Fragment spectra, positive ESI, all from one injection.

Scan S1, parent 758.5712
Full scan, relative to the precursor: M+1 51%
[60.0813] 1
[60.9487] 2
[60.9517] 1
[86.0970] 7 = C5H12N+
[95.0261] 1
[117.9729] 1
[125.0002] 2
[184.0736] 100 = C5H15NO4P+
[214.9140] 4
[214.9371] 6
[214.9580] 2
[282.1354] 1
[624.7026] 1
[682.5451] 1
PC 34:2, C42H80NO8P, [M+H]+; phosphatidylcholine by its class-specific fragments. Elutes at 13.0 min.

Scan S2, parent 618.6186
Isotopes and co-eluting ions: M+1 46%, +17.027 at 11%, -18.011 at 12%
[57.0706] 5 = C4H9+
[67.0547] 4
[69.0706] 2
[71.0860] 3
[81.0702] 4 = C6H9+
[83.0860] 3
[93.0704] 2
[95.0858] 4
[109.1017] 2
[214.7568] 3
[214.7791] 9
[250.2530] 16 = C17H32N+
[252.2685] 11 = C17H34N+
[264.2686] 100 = C18H34N+
[268.2639] 4
[282.2791] 16 = C18H36NO+
[600.6047] 2
[618.6213] 3 = C41H80NO2+ precursor
Head-group and chain ions give ceramide: Cer 18:1;O2/23:0, C41H81NO3, [M+H-H2O]+. Elutes at 12.8 min.

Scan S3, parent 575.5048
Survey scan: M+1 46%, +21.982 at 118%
[55.0551] 16 = C4H7+
[57.0707] 44 = C4H9+
[67.0550] 46 = C5H7+
[69.0706] 34 = C5H9+
[71.0863] 35 = C5H11+
[81.0705] 78 = C6H9+
[83.0863] 34 = C6H11+
[85.1020] 23 = C6H13+
[93.0705] 15 = C7H9+
[95.0861] 83 = C7H11+
[97.1020] 24 = C7H13+
[107.0861] 12 = C8H11+
[109.1016] 34 = C8H13+
[121.1017] 23 = C9H13+
[123.1170] 21 = C9H15+
[135.1171] 21 = C10H15+
[214.9197] 23
[575.5048] 100 = C37H67O4+ precursor
Ion formula C37H67O4+; adduct and structure open. Class: Glycerolipids. Estimated probability 1.00. Elutes at 13.0 min.

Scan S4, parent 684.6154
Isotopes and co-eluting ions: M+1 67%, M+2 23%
[57.0707] 61 = C4H9+
[60.9968] 15
[71.0862] 47 = C5H11+
[81.0704] 37 = C6H9+
[83.0861] 26 = C6H11+
[85.1019] 44 = C6H13+
[95.0863] 54 = C7H11+
[109.1018] 30 = C8H13+
[123.1171] 19 = C9H15+
[127.1123] 16 = C8H15O+
[155.1428] 16 = C10H19O+
[183.1740] 27
[411.3470] 71 = C25H47O4+
[439.3809] 100 = C27H51O4+
[467.4118] 98 = C29H55O4+
[495.4405] 48
[523.4700] 36
[684.6198] 47 = C41H82NO6+ precursor
[M+NH4]+ of TG 38:0, C41H78O6 (rule-based lipid annotation). Elutes at 12.8 min.

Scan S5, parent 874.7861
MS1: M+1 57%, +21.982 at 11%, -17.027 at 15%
[60.9985] 13
[67.0548] 24 = C5H7+
[69.0704] 15 = C5H9+
[71.0862] 14 = C5H11+
[81.0703] 32 = C6H9+
[83.0860] 18 = C6H11+
[93.0703] 12 = C7H9+
[95.0862] 30 = C7H11+
[97.1016] 13 = C7H13+
[107.0859] 10 = C8H11+
[109.1015] 21 = C8H13+
[121.1009] 13 = C9H13+
[135.1173] 15 = C10H15+
[184.0734] 100
[185.0766] 26
[575.5049] 50 = C37H67O4+
[577.5194] 46 = C37H69O4+
[601.5182] 43
triacylglycerol; TG 52:3; C55H100O6; [M+NH4]+. Elutes at 12.8 min.

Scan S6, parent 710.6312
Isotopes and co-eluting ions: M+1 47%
[57.0706] 82 = C4H9+
[60.9991] 20
[69.0705] 34 = C5H9+
[71.0863] 49 = C5H11+
[81.0708] 49 = C6H9+
[83.0860] 28 = C6H11+
[85.1016] 33 = C6H13+
[95.0861] 58 = C7H11+
[97.1017] 19 = C7H13+
[109.1015] 30 = C8H13+
[123.1168] 18 = C9H15+
[127.1119] 47 = C8H15O+
[411.3485] 72 = C25H47O4+
[437.3635] 97 = C27H49O4+
[439.3816] 69 = C27H51O4+
[465.3935] 59
[521.4604] 44 = C33H61O4+
[549.4884] 100 = C35H65O4+
[M+NH4]+ of TG 40:1, C43H80O6 (rule-based lipid annotation). Only the total of carbons and double bonds is known. Elutes at 12.8 min.

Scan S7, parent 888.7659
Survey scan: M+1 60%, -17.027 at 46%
[67.0549] 67 = C5H7+
[69.0704] 45 = C5H9+
[71.0862] 36 = C5H11+
[81.0705] 84 = C6H9+
[83.0862] 41 = C6H11+
[95.0860] 86 = C7H11+
[109.1018] 49 = C8H13+
[121.1014] 43 = C9H13+
[123.1173] 32 = C9H15+
[135.1172] 33 = C10H15+
[147.1169] 35 = C11H15+
[279.2321] 39 = C18H31O2+
[575.5031] 94
[589.4836] 55 = C37H65O5+
[591.4996] 100 = C37H67O5+
[601.5178] 38
[615.5020] 67 = C39H67O5+
[617.5104] 53
Ion formula probably C55H102NO7+. Elutes at 12.7 min.

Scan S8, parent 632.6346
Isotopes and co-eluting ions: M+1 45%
[60.0449] 2
[61.0013] 1
[67.0548] 1
[81.0705] 1
[82.0655] 1
[95.0860] 1
[121.1011] 1
[252.2687] 12 = C17H34N+
[264.2686] 100 = C18H34N+
[282.2790] 15
[368.3884] 3
[614.6208] 2
[632.6309] 2 = C42H82NO2+ precursor
Lipid: Cer 18:1;O2/24:0 (C42H83NO3, [M+H-H2O]+). Elutes at 12.8 min.

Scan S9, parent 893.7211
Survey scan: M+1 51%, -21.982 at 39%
[67.0550] 2 = C5H7+
[69.0706] 2 = C5H9+
[81.0706] 4 = C6H9+
[83.0862] 2 = C6H11+
[95.0861] 4 = C7H11+
[109.1017] 3 = C8H13+
[121.1013] 2 = C9H13+
[135.1173] 2 = C10H15+
[293.2086] 7
[319.2241] 12
[321.2400] 3 = C18H34NaO3+
[337.2761] 1 = C21H37O3+
[611.4610] 7
[613.4810] 13 = C37H66NaO5+
[621.4808] 2
[637.4793] 8
[639.4963] 2 = C39H68NaO5+
[893.7200] 100 = C55H98NaO7+ precursor
Ion formula probably C55H98NaO7+. Elutes at 12.7 min.

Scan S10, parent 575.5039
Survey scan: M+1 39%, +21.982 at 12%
[55.0550] 18 = C4H7+
[57.0706] 48 = C4H9+
[67.0548] 56 = C5H7+
[69.0705] 40 = C5H9+
[71.0862] 37 = C5H11+
[79.0547] 15 = C6H7+
[81.0704] 71 = C6H9+
[83.0860] 42 = C6H11+
[85.1016] 24 = C6H13+
[93.0704] 17 = C7H9+
[95.0859] 91 = C7H11+
[97.1017] 32 = C7H13+
[107.0856] 14 = C8H11+
[109.1015] 42 = C8H13+
[121.1013] 25 = C9H13+
[123.1170] 28 = C9H15+
[135.1169] 19 = C10H15+
[575.5035] 100 = C37H67O4+ precursor
Ion formula C37H67O4+; adduct and structure open. Class: Glycerolipids. Estimated probability 1.00. Elutes at 12.8 min.

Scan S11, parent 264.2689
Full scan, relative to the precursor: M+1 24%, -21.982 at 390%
[67.0548] 1 = C5H7+
[81.0705] 1 = C6H9+
[82.0657] 4 = C5H8N+
[93.0704] 1 = C7H9+
[96.0812] 1 = C6H10N+
[214.7713] 2
[264.2686] 100 = C18H34N+ precursor
Ion formula C18H34N+; adduct and structure open. Possibly formed in the source. Estimated probability 0.99. Elutes at 12.7 min.

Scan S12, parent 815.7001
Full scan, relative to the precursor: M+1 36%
[60.0817] 2
[67.0551] 4
[81.0707] 6 = C6H9+
[83.0864] 2
[86.0973] 8 = C5H12N+
[95.0864] 4 = C7H11+
[107.0862] 3
[109.1018] 3
[123.1174] 2
[125.0004] 3
[184.0737] 100 = C5H15NO4P+
[215.9008] 3
[215.9243] 4
[517.4224] 3
[518.4249] 4
[520.4456] 3
[598.4940] 3
[815.6894] 2
Fragments are those of a sphingomyelin. Mass fits SM 42:1;O2, C47H95N2O6P, as [M+H]+. Elutes at 12.9 min.

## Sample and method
Organism: Mus musculus
Acquired on: Thermo Q Exactive HF-X Orbitrap
Material: liver
Method: reversed phase C18 lipidomics, positive/negative switching
Strain: C57BL/6J
Extract: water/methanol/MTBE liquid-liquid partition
Genotype: p53 K316P mutant
Sample metadata: experimental factor(s): p53 K316P m/m
Dataset: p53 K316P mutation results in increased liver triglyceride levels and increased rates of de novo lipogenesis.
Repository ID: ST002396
